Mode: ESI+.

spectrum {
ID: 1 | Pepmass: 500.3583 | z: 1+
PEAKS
430.3021	0.06
429.3011	0.48 [C27H41O4+ (H9NO3 lost)]
414.1894	0.03
412.2925	0.17
411.2888	1.00 [C27H39O3+ (H11NO4 lost)]
365.2843	0.15 [C26H37O+]
306.1787	0.03
239.1796	0.04
225.1636	0.03
211.1475	0.03
209.1333	0.03
199.1481	0.03
197.1320	0.03
159.1174	0.04
157.1012	0.07 [C12H13+]
145.1011	0.06 [C11H13+]
101.0599	0.03
95.0857	0.04 [C7H11+]
81.0702	0.04 [C6H9+]
}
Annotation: Likely formula C27H46O7 ([M+NH4]+, ion C27H50NO7+). Likely class: Steroids and steroid derivatives. Confidence 0.96. Elutes at 4.3 min.
Ranked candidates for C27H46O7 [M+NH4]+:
8% CC(CCC(O)C(C)C(=O)O)C1CCC2C3C(O)CC4CC(O)CC(O)C4(C)C3CC(O)C12C
5% CC(CCC(O)C(C)C(=O)O)C1CCC2C3C(O)C(O)C4CC(O)CCC4(C)C3CC(O)C12C
87% other

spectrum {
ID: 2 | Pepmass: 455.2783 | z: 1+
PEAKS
455.2789	0.27 [precursor]
438.2676	0.08
437.2661	0.73
215.1428	0.08 [C15H19O+]
203.1424	0.12 [C14H19O+]
201.1273	1.00 [C14H17O+]
199.1117	0.12 [C14H15O+]
187.1130	0.07
185.1322	0.09 [C14H17+]
175.1474	0.09 [C13H19+]
171.1160	0.07 [C13H15+]
159.1161	0.10 [C12H15+]
145.1007	0.14 [C11H13+]
133.1004	0.06 [C10H13+]
121.1010	0.10 [C9H13+]
119.0848	0.09 [C9H11+]
109.1013	0.06 [C8H13+]
107.0856	0.11 [C8H11+]
95.0854	0.11 [C7H11+]
81.0700	0.07 [C6H9+]
}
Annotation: The ion is C28H39O5+. Confidence 0.99. Elutes at 4.5 min.

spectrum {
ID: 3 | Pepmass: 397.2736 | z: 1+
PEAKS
397.2688	0.48
379.2970	0.06
325.7951	0.06
189.1248	0.06
173.1326	0.26 [C13H17+]
161.1330	0.25 [C12H17+]
159.1169	1.00 [C12H15+]
147.1170	0.09 [C11H15+]
145.1007	0.12 [C11H13+]
135.1162	0.06 [C10H15+]
117.9105	0.05
107.0857	0.11 [C8H11+]
105.0699	0.10 [C8H9+]
95.0912	0.05
95.0856	0.10 [C7H11+]
79.9952	0.05
53.0420	0.05
}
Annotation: Ion formula probably C26H37O3+. Confidence 0.58. Elutes at 4.8 min.

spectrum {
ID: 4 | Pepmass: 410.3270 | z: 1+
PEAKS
407.1677	0.19
358.2838	0.09
357.2786	1.00 [C24H37O2+ (2 H2O + NH3 lost)]
339.2685	0.10 [C24H35O+ (H9NO3 lost)]
217.1585	0.06
215.1797	0.17 [C16H23+]
201.1636	0.11 [C15H21+]
199.1488	0.06
189.1640	0.08 [C14H21+]
175.1478	0.11 [C13H19+]
173.1330	0.21
163.1476	0.20 [C12H19+]
161.1326	0.26 [C12H17+]
159.1168	0.10 [C12H15+]
149.1324	0.24 [C11H17+]
147.1166	0.27 [C11H15+]
145.1010	0.11 [C11H13+]
135.1167	0.24 [C10H15+]
131.0855	0.09 [C10H11+]
121.1010	0.18 [C9H13+]
119.0856	0.22 [C9H11+]
114.0663	0.08
109.1012	0.23 [C8H13+]
107.0855	0.21 [C8H11+]
105.0699	0.07 [C8H9+]
95.0854	0.19 [C7H11+]
93.0699	0.19 [C7H9+]
81.0698	0.33 [C6H9+]
}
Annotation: Formula C24H40O4, ion [M+NH4]+. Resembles ChenoDeoxyCholic acid (CC12CCC(O)CC1CC(O)C1C2CCC2(C)C(C(C)CCC(=O)O)CCC12) but not peak for peak; possibly an isomer. The isomer Deoxycholic acid (CC(CCC(=O)O)C1CCC2C3CCC4CC(O)CCC4(C)C3CC(O)C12C) fits about as well. (Lipids and lipid-like molecules / Steroids and steroid derivatives). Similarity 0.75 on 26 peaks. Elutes at 5.1 min.

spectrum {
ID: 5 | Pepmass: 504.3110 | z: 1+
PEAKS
504.3113	1.00 [precursor]
173.0638	0.08 [C8H13O2S+]
119.0322	0.06
}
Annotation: Likely formula C27H47NO4S ([M+Na]+, ion C27H47NNaO4S+). Likely class: Steroids and steroid derivatives. This ion alone may not settle the call. Confidence 0.92. Elutes at 5.2 min.

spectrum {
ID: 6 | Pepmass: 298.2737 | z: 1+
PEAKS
298.2734	1.00 [precursor]
282.2791	0.23
280.2638	0.11 [C18H34NO+ (H2O lost)]
256.2639	0.13 [C16H34NO+ (C2H2O lost)]
238.2531	0.36 [C16H32N+ (C2H4O2 lost)]
113.0751	0.06
109.1013	0.12 [C8H13+]
95.0855	0.41 [C7H11+]
88.8641	0.05
83.0859	0.11 [C6H11+]
81.0700	0.23 [C6H9+]
69.0703	0.09 [C5H9+]
67.0547	0.25 [C5H7+]
60.0449	0.71 [C2H6NO+]
}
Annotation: The ion is C18H36NO2+. Confidence 1.00. Elutes at 6.3 min.

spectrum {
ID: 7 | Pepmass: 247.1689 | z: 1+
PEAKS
247.1691	0.84 [precursor]
229.1590	0.06 [C16H21O+ (H2O lost)]
202.1679	0.09
201.1635	1.00 [C15H21+ (CH2O2 lost)]
187.1485	0.07
173.1328	0.20 [C13H17+ (C3H6O2 lost)]
173.0075	0.04
159.1170	0.46 [C12H15+ (C4H8O2 lost)]
145.1010	0.42 [C11H13+]
133.1016	0.06 [C10H13+]
131.0857	0.07 [C10H11+]
124.0875	0.06
121.1012	0.08 [C9H13+]
119.0860	0.25 [C9H11+]
117.0704	0.06 [C9H9+]
107.0858	0.22 [C8H11+]
105.0702	0.15 [C8H9+]
95.0857	0.25 [C7H11+]
93.0703	0.06 [C7H9+]
81.0702	0.06 [C6H9+]
79.0544	0.04 [C6H7+]
59.9513	0.03
}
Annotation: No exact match. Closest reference: 2-[(2R,8S,8aR)-8,8a-dimethyl-2,3,5,6,7,8-hexahydro-1H-naphthalen-2-yl]prop-2-enoic acid, C=C(C(=O)O)C1CC=C2CCCC(C)C2(C)C1 ([M+H]+ 235.1693), shifted by +12.0000 (+C). So [M+H]+ of C16H22O2. The formula is firmer than the structure. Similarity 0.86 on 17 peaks. Elutes at 6.4 min.

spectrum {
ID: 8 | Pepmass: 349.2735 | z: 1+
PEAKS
349.2735	1.00 [precursor]
331.2593	0.06
235.7484	0.05
179.1428	0.66 [C12H19O+]
123.0805	0.28 [C8H11O+]
109.0652	0.05 [C7H9O+]
50.9586	0.04
}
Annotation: The ion is C22H37O3+. Confidence 1.00. Elutes at 7.0 min.

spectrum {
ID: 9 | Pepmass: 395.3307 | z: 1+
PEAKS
395.3298	1.00 [precursor]
377.3221	0.31
213.1636	0.18 [C16H21+]
205.1588	0.26 [C14H21O+]
203.1794	0.45 [C15H23+]
201.1636	0.28 [C15H21+]
191.1792	0.21 [C14H23+]
191.1436	0.35 [C13H19O+]
189.1633	0.33 [C14H21+]
187.1480	0.90 [C14H19+]
177.1635	0.51 [C13H21+]
175.1479	0.42 [C13H19+]
173.1325	0.18 [C13H17+]
163.1482	0.42 [C12H19+]
161.1323	0.28 [C12H17+]
149.1325	0.37 [C11H17+]
147.1167	0.34 [C11H15+]
145.1010	0.25 [C11H13+]
135.1166	0.27 [C10H15+]
133.1010	0.32 [C10H13+]
123.1165	0.15 [C9H15+]
121.1012	0.44 [C9H13+]
119.0856	0.16 [C9H11+]
109.1012	0.40 [C8H13+]
107.0853	0.35 [C8H11+]
95.0855	0.48 [C7H11+]
81.0699	0.22 [C6H9+]
69.0702	0.19 [C5H9+]
}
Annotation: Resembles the [M+H]+ spectrum of 17(21)-Hopen-6-one (CC(C)C1=C2CCC3(C)C(CCC4C5(C)CCCC(C)(C)C5C(=O)CC43C)C2(C)CC1, m/z 425.3778); the precursor differs by -C2H6. So [M+H]+ of C28H42O. The link is tentative. Elutes at 7.6 min.

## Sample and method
Source: Rattus norvegicus
Instrument: Q Exactive
Material: cecum
Setting: site MI
Extract: 50% MeOH
Method: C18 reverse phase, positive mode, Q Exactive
Data set: CMI - SEED - Cecum Metabolomics
Tags: rat, cecum, SEED, CMI
